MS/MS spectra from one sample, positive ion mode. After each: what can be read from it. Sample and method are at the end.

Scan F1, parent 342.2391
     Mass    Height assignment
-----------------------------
  86.0965        14 C5H12N+
 183.1492        17 C10H19N2O+
 211.1442        14 C11H19N2O2+
 229.1547       100 C11H21N2O3+
 342.2390        16 precursor
Best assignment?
[M+H]+ of diprotin A (C17H31N3O4); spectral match. CCC(C)C(N)C(=O)N1CCCC1C(=O)NC(C(=O)O)C(C)CC No standard was run, so an isomer is possible. Retention 2.3 min.

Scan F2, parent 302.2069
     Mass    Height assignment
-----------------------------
  86.0965        74 C5H12N+
 116.0705         5 C5H10NO2+
 132.1020        14 C6H14NO2+
 143.1180       100 C7H15N2O+
 171.1129        21 C8H15N2O2+
 199.1810         4 C11H23N2O+
What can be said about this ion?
Likely formula C14H27N3O4 ([M+H]+, ion C14H28N3O4+). Estimated probability 0.98. Retention 2.3 min.
Candidates for C14H27N3O4 [M+H]+, with the chance of each: Gly-Ile-Ile, CCC(C)C(NC(=O)C(NC(=O)CN)C(C)CC)C(=O)O: 17%; Gly-Leu-Ile, CCC(C)C(NC(=O)C(CC(C)C)NC(=O)CN)C(=O)O: 5%; Gly-Ile-Leu, CCC(C)C(NC(=O)CN)C(=O)NC(CC(C)C)C(=O)O: 4%; not listed: 74%

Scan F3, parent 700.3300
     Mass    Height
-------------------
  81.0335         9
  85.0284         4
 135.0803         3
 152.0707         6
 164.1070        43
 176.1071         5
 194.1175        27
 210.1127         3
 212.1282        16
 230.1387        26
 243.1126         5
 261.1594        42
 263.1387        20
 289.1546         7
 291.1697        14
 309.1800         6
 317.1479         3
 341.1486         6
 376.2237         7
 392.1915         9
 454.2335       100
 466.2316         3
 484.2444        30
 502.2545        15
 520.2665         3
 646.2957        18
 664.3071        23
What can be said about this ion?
Not annotated. Retention 2.4 min.

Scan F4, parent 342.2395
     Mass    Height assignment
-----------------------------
  84.0445         5
  86.0965        37 C5H12N+
 116.0706        12
 118.0864        16
 132.1018         5 C6H14NO2+
 183.1493        21 C10H19N2O+
 197.1285        10
 199.1811         7
 211.1441        14 C11H19N2O2+
 229.1548       100 C11H21N2O3+
 342.2393        19 precursor
What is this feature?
C17H31N3O4, [M+H]+: diprotin A or an isomer (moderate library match). CCC(C)C(N)C(=O)N1CCCC1C(=O)NC(C(=O)O)C(C)CC. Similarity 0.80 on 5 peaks. Retention 2.4 min.

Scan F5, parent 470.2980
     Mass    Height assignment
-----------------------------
  83.0604         4
  84.0444         6 C4H6NO+
  86.0965         9 C5H12N+
 101.0709         3
 129.0658         8 C5H9N2O2+
 141.0658         6 C6H9N2O2+
 169.1336         3
 196.1444        22 C10H18N3O+
 197.1285        19 C10H17N2O2+
 214.1550        22 C10H20N3O2+
 224.1395        13 C11H18N3O2+
 229.1547       100 C11H21N2O3+
 242.1498         9 C11H20N3O3+
 452.2873         4
Best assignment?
Likely formula C22H39N5O6 ([M+H]+, ion C22H40N5O6+). Estimated probability 1.00. Retention 2.4 min.

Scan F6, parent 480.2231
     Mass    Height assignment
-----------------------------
  93.0335        10  C6H5O+
 106.0414         7
 121.0649        13  C8H9O+
 125.0597         6 C7H9O2+
 149.0597        32 C9H9O2+
 153.0911        11 C9H13O2+
 177.0546        32 C10H9O3+
 181.0860        24 C10H13O3+
 209.0809       100 C11H13O4+
 210.0907         4
What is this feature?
Likely formula C24H30O9 ([M+NH4]+, ion C24H34NO9+). Estimated probability 0.97. Retention 2.5 min.

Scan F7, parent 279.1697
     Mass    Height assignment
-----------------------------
  86.0965        17 C5H12N+
 120.0808        99 C8H10N+
 132.1018         4
 163.0755         3
 180.1019       100 C10H14NO2+ (loss of C5H9NO)
 279.1699         7 precursor
Annotation?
Likely formula C15H22N2O3 ([M+H]+, ion C15H23N2O3+). Estimated probability 0.97. Retention 2.5 min.
Candidates for C15H22N2O3 [M+H]+, with the chance of each: COC(=O)C(Cc1ccccc1)NC(=O)C(N)C(C)C: 19%; not listed: 81%

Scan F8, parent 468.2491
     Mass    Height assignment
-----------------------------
 112.1120         4 C7H14N+
 129.1384         4 C7H17N2+
 145.0284        29 C9H5O2+
 147.0441        45 C9H7O2+
 155.1174         4
 177.0547       100 C10H9O3+
 203.1176         4 C12H15N2O+
 204.1021        60 C12H14NO2+
 221.1292         5 C12H17N2O2+
 233.1283         6 C13H17N2O2+
 234.1125        60 C13H16NO3+
 251.1382         8 C13H19N2O3+
 274.1910         5 C16H24N3O+
 275.1748        19 C16H23N2O2+
 292.2015        53 C16H26N3O2+
 304.2015         5 C17H26N3O2+
 305.1853        19 C17H25N2O3+
 322.2121        60 C17H28N3O3+
 451.2213         6 C26H31N2O5+ (loss of NH3)
 468.2491        74 precursor
Annotation?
Ion formula C26H34N3O5+; adduct and structure open. Estimated probability 1.00. Retention 2.5 min.

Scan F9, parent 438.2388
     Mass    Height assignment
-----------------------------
 119.0492         6  C8H7O+
 147.0440        84 C9H7O2+
 203.1178         9 C12H15N2O+
 204.1019       100 C12H14NO2+
 218.1178         6
 221.1285        11 C12H17N2O2+
 274.1912         9 C16H24N3O+
 275.1750        22 C16H23N2O2+
 292.2014        65 C16H26N3O2+
 421.2120         5 C25H29N2O4+ (loss of NH3)
 438.2386        55 precursor
What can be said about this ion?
[M+H]+ of C25H31N3O4. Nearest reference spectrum Dicoumaroyl Spermidine, O=C(C=Cc1ccc(O)cc1)NCCCCNCCCNC(=O)C=Cc1ccc(O)cc1; the fit is partial, so an isomer is as likely. Retention 2.6 min.

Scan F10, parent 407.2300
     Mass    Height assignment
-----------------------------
  86.0965       100 C5H12N+
 101.0710         5 C4H9N2O+
 120.0808         7 C8H10N+
 128.1069        24 C7H14NO+
 129.0658         5 C5H9N2O2+
 166.0865         7 C9H12NO2+
 197.1284         4
 242.1497         7 C11H20N3O3+
 279.1698        11 C15H23N2O3+
 287.1957         8 C14H27N2O4+
Best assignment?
Likely formula C20H30N4O5 ([M+H]+, ion C20H31N4O5+). Class: Polypeptides. Estimated probability 1.00. Retention 2.6 min.
Candidates for C20H30N4O5 [M+H]+, with the chance of each: CC(C)CC(NC(=O)C(C)NC(=O)CN)C(=O)NC(Cc1ccccc1)C(=O)O (in silico): 20%; not listed: 80%

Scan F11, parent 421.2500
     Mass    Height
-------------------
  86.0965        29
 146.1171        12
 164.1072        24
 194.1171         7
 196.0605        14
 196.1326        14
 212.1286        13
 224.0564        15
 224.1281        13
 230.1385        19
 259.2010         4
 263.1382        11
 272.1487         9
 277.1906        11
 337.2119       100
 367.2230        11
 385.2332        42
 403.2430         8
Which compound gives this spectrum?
No annotation. Retention 2.6 min.

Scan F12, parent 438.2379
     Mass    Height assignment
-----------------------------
 119.0487         3  C8H7O+
 147.0440        88 C9H7O2+
 203.1178         7 C12H15N2O+
 204.1019       100 C12H14NO2+
 218.1173         7
 221.1286         9 C12H17N2O2+
 274.1911         9 C16H24N3O+
 275.1755        22 C16H23N2O2+
 292.2013        61 C16H26N3O2+
 421.2112         8 C25H29N2O4+ (loss of NH3)
 438.2385        60 precursor
Annotation?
[M+H]+ of C25H31N3O4. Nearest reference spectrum Dicoumaroyl Spermidine, O=C(C=Cc1ccc(O)cc1)NCCCCNCCCNC(=O)C=Cc1ccc(O)cc1; the fit is partial, so an isomer is as likely. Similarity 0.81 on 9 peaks. Retention 2.7 min.

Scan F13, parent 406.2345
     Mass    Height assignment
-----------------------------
  84.0809         5 C5H10N+
  86.0965        32 C5H12N+
 100.0757         7 C5H10NO+
 101.0710         4
 112.1121        20 C7H14N+
 124.1123         4
 126.1278         7 C8H16N+
 127.0867         8 C6H11N2O+
 169.1336        36 C9H17N2O+
 197.1284        10 C10H17N2O2+
 213.1598       100 C11H21N2O2+
 241.1548        21 C12H21N2O3+
 279.1704         5 C15H23N2O3+
Annotation?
Likely formula C21H31N3O5 ([M+H]+, ion C21H32N3O5+). Estimated probability 0.95. Retention 2.7 min.

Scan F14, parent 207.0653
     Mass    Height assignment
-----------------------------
  91.0542        31   C7H7+
 119.0492        69 C8H7O+ (loss of C3H4O3)
 147.0440        65 C9H7O2+ (loss of C2H4O2)
 157.0399         6
 166.0499        29
 175.0390       100 C10H7O3+ (loss of CH4O)
 179.0700         5 C10H11O3+ (loss of CO)
 192.0425         5
 207.0651        33 precursor
Annotation?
Ion formula C11H11O4+; adduct and structure open. Class: Cinnamic acids and derivatives. Estimated probability 1.00. Retention 2.7 min.

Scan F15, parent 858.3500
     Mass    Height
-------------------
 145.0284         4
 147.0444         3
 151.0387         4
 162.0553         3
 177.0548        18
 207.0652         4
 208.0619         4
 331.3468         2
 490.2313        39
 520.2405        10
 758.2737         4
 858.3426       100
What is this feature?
Unknown. Retention 2.7 min.

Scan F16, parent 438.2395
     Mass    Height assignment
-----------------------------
 119.0493         7  C8H7O+
 147.0440        92 C9H7O2+
 203.1175        11 C12H15N2O+
 204.1020       100 C12H14NO2+
 218.1186         7
 221.1284        13 C12H17N2O2+
 274.1905         9 C16H24N3O+
 275.1751        24 C16H23N2O2+
 292.2014        68 C16H26N3O2+
 421.2133         6 C25H29N2O4+ (loss of NH3)
 438.2397        66 precursor
What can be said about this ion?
C25H31N3O4, [M+H]+: Dicoumaroyl Spermidine or an isomer (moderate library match). O=C(C=Cc1ccc(O)cc1)NCCCCNCCCNC(=O)C=Cc1ccc(O)cc1. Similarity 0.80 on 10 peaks. Retention 2.8 min.

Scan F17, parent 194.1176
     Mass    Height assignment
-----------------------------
  95.0491         3 C6H7O+ (loss of C5H9NO)
 106.0731         3
 107.0493         3 C7H7O+ (loss of C4H9NO)
 110.0601         5 C6H8NO+ (loss of C5H8O)
 134.0681         3
 135.0441        51 C8H7O2+ (loss of C3H9N)
 149.0468         2
 162.0632         6
 166.0500        10
 194.1176       100 precursor
Annotation?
Ion formula C11H16NO2+; adduct and structure open. Estimated probability 1.00. Retention 2.8 min.
Candidates for C11H16NO2 [M]+, with the chance of each: (4-carboxyphenyl)methyl-trimethylazanium, C[N+](C)(C)Cc1ccc(C(=O)O)cc1: 30%; not listed: 70%

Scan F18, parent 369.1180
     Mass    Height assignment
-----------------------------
  81.0337        11  C5H5O+
  91.0544         6   C7H7+
 109.0283         5 C6H5O2+
 119.0492        14  C8H7O+
 147.0442        20 C9H7O2+
 175.0391        54 C10H7O3+
 207.0653       100 C11H11O4+
 351.1086        13 C17H19O8+ (loss of H2O)
Best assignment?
Ion formula C17H21O9+; adduct and structure open. Estimated probability 1.00. Retention 2.8 min.

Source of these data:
Species: Zea mays, Bacillus subtilis
Mass spectrometer: Q-Exactive
Preparation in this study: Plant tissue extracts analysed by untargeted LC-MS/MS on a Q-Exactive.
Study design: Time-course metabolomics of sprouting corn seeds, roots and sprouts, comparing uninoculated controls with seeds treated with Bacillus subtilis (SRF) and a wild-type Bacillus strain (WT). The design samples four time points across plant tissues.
Time: time point T4
Material: seed
Title: Corn Time Laps II
MassIVE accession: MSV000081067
